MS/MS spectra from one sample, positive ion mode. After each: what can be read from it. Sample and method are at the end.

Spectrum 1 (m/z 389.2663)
> mass 107.086 y 1987 label C8H11+
> mass 131.085 y 2253 label C10H11+
> mass 133.101 y 2141 label C10H13+
> mass 145.100 y 3366 label C11H13+
> mass 147.117 y 2008 label C11H15+
> mass 157.102 y 4231 label C12H13+
> mass 159.117 y 3244 label C12H15+
> mass 169.101 y 2295 label C13H13+
> mass 171.118 y 2937 label C13H15+
> mass 173.132 y 2341 label C13H17+
> mass 183.116 y 2712 label C14H15+
> mass 185.132 y 3230 label C14H17+
> mass 197.128 y 2834
> mass 209.133 y 2384 label C16H17+ (C8H20O4 lost)
> mass 211.147 y 4895 label C16H19+ (C8H18O4 lost)
> mass 225.162 y 2812 label C17H21+ (C7H16O4 lost)
> mass 227.145 y 2160 label C16H19O+ (C8H18O3 lost)
> mass 229.158 y 3181 label C16H21O+ (C8H16O3 lost)
> mass 335.234 y 3867 label C24H31O+ (3 H2O lost)
> mass 353.245 y 9999 label C24H33O2+ (2 H2O lost)
> mass 354.252 y 2035
> mass 371.254 y 2727 label C24H35O3+ (H2O lost)
Call: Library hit: 3alpha,6beta,7beta,12alpha-Tetrahydroxy-5beta-cholan-24-oic Acid; C24H40O6; [M+H-2H2O]+; CC(CCC(=O)O)C1CCC2C3C(O)C(O)C4CC(O)CCC4(C)C3CC(O)C12C. The isomer 1beta-Hydroxycholic acid (CC(CCC(=O)O)C1CCC2C3C(O)CC4CC(O)CC(O)C4(C)C3CC(O)C12C) fits about as well. Belongs to Lipids and lipid-like molecules / Steroids and steroid derivatives. Observed at 4.0 min.

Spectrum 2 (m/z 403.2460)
> mass 133.101 y 5190
> mass 143.086 y 6186 label C11H11+
> mass 145.101 y 6865 label C11H13+
> mass 157.101 y 6523 label C12H13+
> mass 159.116 y 5239 label C12H15+
> mass 169.100 y 5815 label C13H13+
> mass 171.118 y 6728 label C13H15+
> mass 173.131 y 5878
> mass 183.116 y 6991 label C14H15+
> mass 185.132 y 6078 label C14H17+
> mass 195.118 y 5703 label C15H15+
> mass 197.132 y 9999 label C15H17+
> mass 209.132 y 8222 label C16H17+ (C8H18O5 lost)
> mass 211.147 y 6850 label C16H19+ (C8H16O5 lost)
> mass 227.141 y 5053 label C16H19O+ (C8H16O4 lost)
> mass 243.139 y 5029 label C16H19O2+ (C8H16O3 lost)
> mass 321.218 y 6425 label C23H29O+ (CH6O4 lost)
> mass 331.206 y 5307 label C24H27O+ (H8O4 lost)
> mass 339.231 y 5746 label C23H31O2+ (CH2O2 + H2O lost)
> mass 349.212 y 8857 label C24H29O2+ (3 H2O lost)
> mass 367.227 y 9857 label C24H31O3+ (2 H2O lost)
> mass 385.233 y 8871
Call: Tentative: Dehydrocholic acid (C24H34O5, [M+H]+), CC(CCC(=O)O)C1CCC2C3C(=O)CC4CC(=O)CCC4(C)C3CC(=O)C12C, or a close isomer. Class: Lipids and lipid-like molecules > Steroids and steroid derivatives. Observed at 4.0 min.

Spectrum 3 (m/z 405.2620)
> mass 107.086 y 3894 label C8H11+
> mass 119.086 y 4987 label C9H11+
> mass 133.101 y 3108 label C10H13+
> mass 145.099 y 5595
> mass 147.119 y 3928
> mass 157.102 y 4348 label C12H13+
> mass 159.115 y 4021 label C12H15+
> mass 171.117 y 4516 label C13H15+
> mass 183.118 y 3156 label C14H15+
> mass 185.131 y 7636 label C14H17+
> mass 199.147 y 3684 label C15H19+
> mass 209.131 y 3330 label C16H17+ (C8H20O5 lost)
> mass 211.153 y 3911
> mass 223.145 y 3374
> mass 227.144 y 4799 label C16H19O+ (C8H18O4 lost)
> mass 241.154 y 3427
> mass 245.153 y 4004 label C16H21O2+ (C8H16O3 lost)
> mass 247.165 y 3667
> mass 333.217 y 6943 label C24H29O+ (H8O4 lost)
> mass 351.232 y 8700 label C24H31O2+ (3 H2O lost)
> mass 369.242 y 9189 label C24H33O3+ (2 H2O lost)
> mass 387.253 y 9999 label C24H35O4+ (H2O lost)
Call: Level 3: related to the [M+H]+ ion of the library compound, CC(CCC(=O)O)C1CCC2C3C(=O)CC4CC(=O)CCC4(C)C3CCC12C, with +O (+15.9949 Da). So [M+H]+ of C24H36O5. Probably an extra oxygen (hydroxylated or oxidized form); the site is not known. Treat the relationship as a lead only. Observed at 3.9 min.

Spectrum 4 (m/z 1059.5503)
> mass 208.064 y 446 label C7H14NO4S+
> mass 333.218 y 835
> mass 334.223 y 359
> mass 351.235 y 629
> mass 369.242 y 1235
> mass 416.184 y 391
> mass 458.229 y 1089 label C29H32NO4+
> mass 459.248 y 336
> mass 476.244 y 1700
> mass 477.250 y 632
> mass 478.254 y 436
> mass 494.257 y 9999
> mass 495.261 y 2425
> mass 496.262 y 922
> mass 512.146 y 386
> mass 512.268 y 9848
> mass 513.270 y 3120
> mass 514.269 y 1117
> mass 530.278 y 6362
> mass 531.280 y 1777
> mass 532.285 y 529
> mass 552.266 y 425
Call: The ion is C52H87N2O16S2+. Likely class: Steroids and steroid derivatives. Another ion of the same compound would help confirm this. Observed at 3.7 min.

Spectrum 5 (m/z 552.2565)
> mass 120.082 y 580 label C8H10N+
> mass 148.004 y 4201
> mass 269.195 y 499 label C16H29OS+
> mass 333.217 y 718
> mass 351.220 y 718
> mass 391.222 y 1366
> mass 409.234 y 5292
> mass 410.228 y 675
> mass 427.243 y 9999 label C24H36NaO5+ (C2H7NO3S lost)
> mass 428.249 y 2802 label C22H38NO5S+ (C4H5NaO3 lost)
> mass 429.243 y 582
> mass 445.255 y 2491
> mass 446.256 y 910
> mass 457.288 y 720 label C26H42NaO5+ (HNO3S lost)
> mass 475.302 y 1246
> mass 494.250 y 650
> mass 498.234 y 485
> mass 516.239 y 1201
> mass 532.182 y 514
> mass 534.243 y 1728 label C26H41NNaO7S+ (H2O lost)
> mass 535.261 y 986
> mass 550.215 y 823
Call: The ion is C26H43NNaO8S+. Observed at 3.7 min.

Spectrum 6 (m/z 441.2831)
> mass 107.085 y 2372 label C8H11+
> mass 133.100 y 2976 label C10H13+
> mass 145.100 y 2912 label C11H13+
> mass 147.117 y 2075 label C11H15+
> mass 159.116 y 2425 label C12H15+
> mass 171.115 y 1943 label C13H15+
> mass 173.133 y 2127 label C13H17+
> mass 183.117 y 1814 label C14H15+
> mass 185.132 y 4233 label C14H17+
> mass 199.150 y 2181 label C15H19+
> mass 209.130 y 2900 label C16H17+
> mass 211.147 y 1920 label C16H19+
> mass 227.143 y 2527 label C16H19O+
> mass 241.159 y 1903 label C17H21O+
> mass 245.154 y 2546
> mass 315.208 y 2356
> mass 333.219 y 4892
> mass 351.231 y 9999 label C24H31O2+ (H10O5 lost)
> mass 352.234 y 2296
> mass 369.242 y 7660 label C24H33O3+ (H8O4 lost)
> mass 370.246 y 2217
> mass 387.252 y 7026 label C24H35O4+ (3 H2O lost)
Call: Ion formula probably C24H41O7+. Observed at 3.8 min.

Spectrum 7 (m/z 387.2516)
> mass 133.100 y 3471 label C10H13+
> mass 143.085 y 4704 label C11H11+
> mass 145.101 y 3493 label C11H13+
> mass 157.102 y 5454 label C12H13+
> mass 169.101 y 4929 label C13H13+
> mass 183.117 y 6093 label C14H15+
> mass 195.117 y 3557 label C15H15+ (C9H20O4 lost)
> mass 197.133 y 3286 label C15H17+ (C9H18O4 lost)
> mass 209.133 y 5942 label C16H17+ (C8H18O4 lost)
> mass 211.147 y 3015 label C16H19+ (C8H16O4 lost)
> mass 223.145 y 2717
> mass 225.127 y 7846 label C16H17O+ (C8H18O3 lost)
> mass 243.136 y 6010 label C16H19O2+ (C8H16O2 lost)
> mass 251.144 y 3830
> mass 251.178 y 4580 label C19H23+ (C5H12O4 lost)
> mass 269.153 y 3696 label C18H21O2+ (C6H14O2 lost)
> mass 309.185 y 3305
> mass 333.220 y 7572 label C24H29O+ (3 H2O lost)
> mass 334.224 y 2695
> mass 351.229 y 9999 label C24H31O2+ (2 H2O lost)
> mass 353.245 y 6093
> mass 369.244 y 5639 label C24H33O3+ (H2O lost)
Call: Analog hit: 1beta-Hydroxycholic acid | CC(CCC(=O)O)C1CCC2C3C(O)CC4CC(O)CC(O)C4(C)C3CC(O)C12C | [M+H-2H2O]+ | delta -2.0157 | -H2. Ion formula C24H35O4+. Treat the relationship as a lead only. Observed at 4.2 min.

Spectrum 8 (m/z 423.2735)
> mass 131.085 y 2367 label C10H11+
> mass 133.100 y 2203 label C10H13+
> mass 145.102 y 2208 label C11H13+
> mass 147.119 y 2407
> mass 157.108 y 2153
> mass 159.119 y 2307
> mass 163.110 y 2164 label C11H15O+
> mass 171.120 y 2263
> mass 181.124 y 2481 label C11H17O2+
> mass 187.112 y 2749 label C13H15O+
> mass 195.116 y 2690 label C15H15+
> mass 197.130 y 2491
> mass 209.133 y 2983 label C16H17+
> mass 213.127 y 3300 label C15H17O+
> mass 227.132 y 3076
> mass 241.163 y 2387
> mass 305.223 y 2124 label C23H29+ (CH10O6 lost)
> mass 315.209 y 2134
> mass 333.217 y 4987 label C24H29O+ (H10O5 lost)
> mass 351.232 y 9999 label C24H31O2+ (H8O4 lost)
> mass 369.244 y 7328 label C24H33O3+ (3 H2O lost)
> mass 387.254 y 6435 label C24H35O4+ (2 H2O lost)
Call: Ion formula probably C24H39O6+. Likely class: Steroids and steroid derivatives. Observed at 3.7 min.

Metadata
Source given for the study: animalia
MS platform: maXis
Preparation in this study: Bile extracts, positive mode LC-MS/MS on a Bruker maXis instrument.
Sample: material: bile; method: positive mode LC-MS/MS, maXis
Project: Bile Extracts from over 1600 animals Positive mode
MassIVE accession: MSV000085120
